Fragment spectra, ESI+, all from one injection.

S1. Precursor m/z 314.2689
Large: 279.232 [C18H31O2+ (loss of H2O + NH3)]. Medium: 57.071 [C4H9+]	67.055 [C5H7+]	81.070 [C6H9+]	95.050 [C6H7O+]	95.086 [C7H11+]	99.045 [C5H7O2+]	109.102 [C8H13+]	121.101 [C9H13+]	123.117 [C9H15+]	161.133 [C12H17+]	261.221	280.235	297.242 [C18H33O3+ (loss of NH3)].
Likely formula C18H32O3 ([M+NH4]+, ion C18H36NO3+). It comes off at 332 s.
Chance of each structure for C18H32O3 [M+NH4]+: 4% CCCCCCCCCCC(=O)CCC(=O)CCC(C)=O (in silico); 3% octadecane-3,6,9-trione, CCCCCCCCCC(=O)CCC(=O)CCC(=O)CC; 3% 15,15-dimethylhexadecane-2,5,13-trione, CC(=O)CCC(=O)CCCCCCCC(=O)CC(C)(C)C; 90% something else

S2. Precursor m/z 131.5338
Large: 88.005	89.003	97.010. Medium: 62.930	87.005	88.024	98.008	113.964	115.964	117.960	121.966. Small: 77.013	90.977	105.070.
No confident match or formula. It comes off at 338 s.

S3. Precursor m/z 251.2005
Large: 81.034 [C5H5O+]. Medium: 57.071 [C4H9+]	69.071 [C5H9+]	71.013 [C3H3O2+]	71.086 [C5H11+]	80.948	81.070 [C6H9+]	82.037	83.086 [C6H11+]	95.086 [C7H11+]	109.102 [C8H13+]	123.117 [C9H15+]	191.180 [C14H23+ (loss of C2H4O2)]	251.201 [C16H27O2+ precursor].
Composition C16H27O2+; not identified further. It comes off at 337 s.

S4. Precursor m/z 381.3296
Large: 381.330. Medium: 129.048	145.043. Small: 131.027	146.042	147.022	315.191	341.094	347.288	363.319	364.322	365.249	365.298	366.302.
No annotation. It comes off at 336 s.

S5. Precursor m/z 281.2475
Large: 99.045 [C5H7O2+]. Medium: 71.050 [C4H7O+]	81.070 [C6H9+]	95.086 [C7H11+]	107.086 [C8H11+]	121.101 [C9H13+]	127.076 [C7H11O2+]	205.195 [C15H25+ (loss of C3H8O2)]	245.226 [C18H29+ (loss of 2 H2O)]	281.247 [C18H33O2+ precursor]. Small: 57.071 [C4H9+]	69.071 [C5H9+]	93.070 [C7H9+]	135.117 [C10H15+].
Composition C18H33O2+; not identified further. It comes off at 340 s.

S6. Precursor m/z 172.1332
Large: 67.055 [C5H7+]	109.102 [C8H13+ (loss of CH5NO2)]. Medium: 110.105	155.107 [C9H15O2+ (loss of NH3)]. Small: 59.050	68.058	81.070	83.086 [C6H11+ (loss of C3H7NO2)]	95.086 [C7H11+ (loss of C2H7NO2)]	111.081 [C7H11O+ (loss of C2H7NO)]	119.086 [C9H11+ (loss of 2 H2O + NH3)]	137.096 [C9H13O+ (loss of H2O + NH3)]	156.110	172.133 [C9H18NO2+ precursor].
Composition C9H18NO2+; not identified further. Possibly formed in the source. It comes off at 333 s.

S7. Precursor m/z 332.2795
Large: 57.071 [C4H9+]	67.055 [C5H7+]	81.071 [C6H9+]	95.050 [C6H7O+]	95.086 [C7H11+]	109.102 [C8H13+]	149.060. Medium: 71.050 [C4H7O+]	71.086 [C5H11+]	81.034 [C5H5O+]	83.086 [C6H11+]	85.065 [C5H9O+]	93.070 [C7H9+]	109.065 [C7H9O+].
Likely formula C18H34O4 ([M+NH4]+, ion C18H38NO4+). It comes off at 331 s.

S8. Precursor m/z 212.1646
Large: 67.055 [C5H7+]	69.071 [C5H9+]	81.071 [C6H9+]	83.022	83.086 [C6H11+]	88.076	88.953	93.070 [C7H9+]	95.086 [C7H11+]	97.065 [C6H9O+]	97.102 [C7H13+]	107.086 [C8H11+]	135.117 [C10H15+ (loss of C2H7NO2)]	149.133 [C11H17+ (loss of CH5NO2)].
Composition C12H22NO2+; not identified further. It comes off at 340 s.

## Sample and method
MS platform: Q Exactive
Study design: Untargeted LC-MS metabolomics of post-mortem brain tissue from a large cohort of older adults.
This injection: run type: blank
Project: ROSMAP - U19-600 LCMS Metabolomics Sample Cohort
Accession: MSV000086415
